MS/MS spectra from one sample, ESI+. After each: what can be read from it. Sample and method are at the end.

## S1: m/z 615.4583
301.2126(11)
319.2237(100) (C18H32NaO3+)
320.2275(20)
321.2305(2)
Result: The ion is C36H64NaO6+. RT = 6.1 min

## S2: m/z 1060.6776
136.0789(1)
184.0761(1) (C12H10NO+)
211.1416(1)
242.1503(1)
340.2675(1)
368.2650(1)
369.2530(1)
370.2085(1)
453.3044(3)
454.3193(2)
567.3533(1)
666.4207(1)
667.4282(1)
751.4622(1)
752.4728(2)
809.4924(1)
922.5878(1)
1060.6768(100) (precursor)
Result: Ion C50H91N11NaO12+, likely [M+Na]+ of C50H91N11O12; structure open. Class: Polypeptides. Another ion of the same compound would help confirm this. RT = 6.3 min

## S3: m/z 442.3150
114.0603(6)
140.0738(37)
142.0520(9)
156.0672(13) (C7H10NO3+)
158.0827(38) (C7H12NO3+)
168.0676(18) (C8H10NO3+)
184.0624(26) (C8H10NO4+)
186.0781(100) (C8H12NO4+)
187.0799(9)
202.0714(9) (C8H12NO5+)
213.1299(6) (C15H17O+)
370.2909(5)
396.3112(22) (C23H42NO4+ (loss of CH2O2))
414.3193(99)
415.3231(29)
416.3315(8)
424.3170(5)
442.3173(73) (precursor)
Result: The ion is C24H44NO6+. RT = 6.6 min

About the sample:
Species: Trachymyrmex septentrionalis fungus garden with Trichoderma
MS platform: impact
Extract: dichloromethane-methanol 2:1
Treatment: Trichoderma sp. JKS1879
Material: fungus garden
Title: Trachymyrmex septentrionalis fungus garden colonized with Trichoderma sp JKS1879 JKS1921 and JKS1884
Tags: Fungus garden, Trichoderma
Repository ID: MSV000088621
